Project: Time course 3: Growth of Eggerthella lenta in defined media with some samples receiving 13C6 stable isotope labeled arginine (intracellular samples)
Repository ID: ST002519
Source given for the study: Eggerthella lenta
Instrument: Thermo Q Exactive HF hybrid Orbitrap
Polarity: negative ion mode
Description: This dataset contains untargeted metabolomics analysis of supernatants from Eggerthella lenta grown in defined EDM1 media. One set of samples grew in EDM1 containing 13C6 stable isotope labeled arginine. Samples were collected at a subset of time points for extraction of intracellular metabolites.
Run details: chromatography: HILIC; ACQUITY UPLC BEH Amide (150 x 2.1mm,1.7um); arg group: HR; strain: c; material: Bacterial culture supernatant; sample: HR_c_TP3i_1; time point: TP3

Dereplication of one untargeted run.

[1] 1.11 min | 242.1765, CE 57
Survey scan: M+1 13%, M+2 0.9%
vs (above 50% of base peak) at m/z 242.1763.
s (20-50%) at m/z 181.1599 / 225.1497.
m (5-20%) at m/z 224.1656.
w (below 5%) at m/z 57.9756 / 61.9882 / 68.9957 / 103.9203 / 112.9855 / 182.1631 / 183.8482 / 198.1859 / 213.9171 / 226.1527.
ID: Ion C13H24NO3-, likely [M-H]- of C13H25NO3; structure open.
Peak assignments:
  181.1599: C12H21O- loss of CH3NO2
  198.1859: C12H24NO- loss of CO2
  224.1656: C13H22NO2- loss of H2O
  225.1497: C13H21O3- loss of NH3
  242.1763: C13H24NO3- (precursor)
Candidates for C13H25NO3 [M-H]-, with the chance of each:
  13-amino-13-oxotridecanoic acid, NC(=O)CCCCCCCCCCCC(=O)O (in silico): 0.17
  none of these: 0.83

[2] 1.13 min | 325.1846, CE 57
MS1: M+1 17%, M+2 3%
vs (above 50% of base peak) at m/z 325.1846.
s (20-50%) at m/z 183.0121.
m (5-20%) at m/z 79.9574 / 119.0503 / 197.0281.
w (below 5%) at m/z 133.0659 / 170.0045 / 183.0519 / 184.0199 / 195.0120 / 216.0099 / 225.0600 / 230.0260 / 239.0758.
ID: Ion C18H29O3S-, likely [M-H]- of C18H30O3S; structure open. Class: Benzene and substituted derivatives.
Peak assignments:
  119.0503: C8H7O-
  133.0659: C9H9O- loss of C9H20O2S
  183.0121: C8H7O3S- loss of C10H22
  197.0281: C9H9O3S- loss of C9H20
  325.1846: C18H29O3S- (precursor)
Candidates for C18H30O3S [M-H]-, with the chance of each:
  4-dodecan-3-ylbenzenesulfonic acid, CCCCCCCCCC(CC)c1ccc(S(=O)(=O)O)cc1: 0.14
  2-dodecan-3-ylbenzenesulfonic acid, CCCCCCCCCC(CC)c1ccccc1S(=O)(=O)O: 0.05
  4-dodecan-2-ylbenzenesulfonic acid, CCCCCCCCCCC(C)c1ccc(S(=O)(=O)O)cc1: 0.05
  none of these: 0.76

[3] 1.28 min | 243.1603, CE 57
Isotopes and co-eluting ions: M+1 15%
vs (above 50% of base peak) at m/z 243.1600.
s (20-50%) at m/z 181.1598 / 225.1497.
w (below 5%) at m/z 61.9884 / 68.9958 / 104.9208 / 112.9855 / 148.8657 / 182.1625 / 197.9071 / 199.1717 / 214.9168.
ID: The ion is C13H23O4-. Class: Fatty Acyls.
Peak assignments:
  181.1598: C12H21O- loss of CH2O3
  225.1497: C13H21O3- loss of H2O
  243.1600: C13H23O4- (precursor)

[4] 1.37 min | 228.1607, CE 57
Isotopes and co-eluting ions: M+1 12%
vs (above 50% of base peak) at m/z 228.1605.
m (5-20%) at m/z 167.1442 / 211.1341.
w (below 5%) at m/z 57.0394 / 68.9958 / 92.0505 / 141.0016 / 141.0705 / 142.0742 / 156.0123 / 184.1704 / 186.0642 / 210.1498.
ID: Ion C12H22NO3-, likely [M-H]- of C12H23NO3; structure open.
Peak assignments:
  167.1442: C11H19O- loss of CH3NO2
  184.1704: C11H22NO- loss of CO2
  210.1498: C12H20NO2- loss of H2O
  211.1341: C12H19O3- loss of NH3
  228.1605: C12H22NO3- (precursor)
Candidates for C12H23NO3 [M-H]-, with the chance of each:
  12-amino-12-oxododecanoic acid, NC(=O)CCCCCCCCCCC(=O)O (in silico): 0.17
  none of these: 0.83

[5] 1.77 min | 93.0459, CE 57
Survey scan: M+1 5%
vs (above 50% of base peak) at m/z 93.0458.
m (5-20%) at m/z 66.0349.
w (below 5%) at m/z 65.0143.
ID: Ion C5H5N2-, likely [M-H]- of C5H6N2; structure open.
Peak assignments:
  65.0143: C3HN2- loss of C2H4
  66.0349: C4H4N- loss of HCN
  93.0458: C5H5N2- (precursor)

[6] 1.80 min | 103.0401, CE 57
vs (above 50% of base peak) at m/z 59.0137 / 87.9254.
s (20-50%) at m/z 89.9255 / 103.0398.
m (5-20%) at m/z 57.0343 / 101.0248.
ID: The ion is C4H7O3-.
Peak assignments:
  57.0343: C3H5O- loss of CH2O2
  59.0137: C2H3O2- loss of C2H4O
  103.0398: C4H7O3- (precursor)

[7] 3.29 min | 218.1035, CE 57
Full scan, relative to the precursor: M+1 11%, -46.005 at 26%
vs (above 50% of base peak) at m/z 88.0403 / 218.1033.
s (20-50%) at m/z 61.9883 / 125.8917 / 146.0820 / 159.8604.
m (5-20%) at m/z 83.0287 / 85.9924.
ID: The ion is C9H16NO5-.
Peak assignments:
  88.0403: C3H6NO2- loss of C6H10O3
  146.0820: C6H12NO3- loss of C3H4O2
  218.1033: C9H16NO5- (precursor)

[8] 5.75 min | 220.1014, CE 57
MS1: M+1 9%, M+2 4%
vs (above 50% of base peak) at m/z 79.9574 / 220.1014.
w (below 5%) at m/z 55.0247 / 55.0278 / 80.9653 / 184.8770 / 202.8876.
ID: Ion C9H18NO3S-, likely [M-H]- of C9H19NO3S; structure open.
Candidates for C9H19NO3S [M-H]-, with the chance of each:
  CAPS, O=S(=O)(O)CCCNC1CCCCC1: 0.46
  C[N+]1(CCCS(=O)(=O)[O-])CCCCC1: 0.07
  none of these: 0.47

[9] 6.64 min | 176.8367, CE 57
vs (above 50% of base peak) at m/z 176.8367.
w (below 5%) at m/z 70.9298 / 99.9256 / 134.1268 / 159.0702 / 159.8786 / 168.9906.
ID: No confident match or formula.

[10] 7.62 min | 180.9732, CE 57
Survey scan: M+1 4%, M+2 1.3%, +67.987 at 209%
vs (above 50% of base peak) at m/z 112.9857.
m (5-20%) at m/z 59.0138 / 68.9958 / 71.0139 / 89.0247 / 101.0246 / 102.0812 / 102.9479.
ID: Ion C3HF3NaO4-, likely [M-H+HCOONa]- of C2HF3O2; structure open. Another ion of the same compound would help confirm this.
Peak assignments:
  68.9958: CF3- loss of C2HNaO4
  112.9857: C2F3O2- loss of CHNaO2

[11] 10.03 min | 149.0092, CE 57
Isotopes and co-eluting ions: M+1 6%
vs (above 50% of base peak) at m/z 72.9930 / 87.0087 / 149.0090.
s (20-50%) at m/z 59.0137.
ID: [M-H]- of C4H6O6: Tartaric acid, O=C(O)C(O)C(O)C(=O)O.
Peak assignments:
  59.0137: C2H3O2- acetate or sugar cross-ring ion
  72.9930: C2HO3- loss of C2H4O3
  87.0087: C3H3O3- loss of CH2O3
  149.0090: C4H5O6- (precursor)
Candidates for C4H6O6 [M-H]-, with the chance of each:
  Tartaric acid, O=C(O)C(O)C(O)C(=O)O: 0.92
  none of these: 0.08
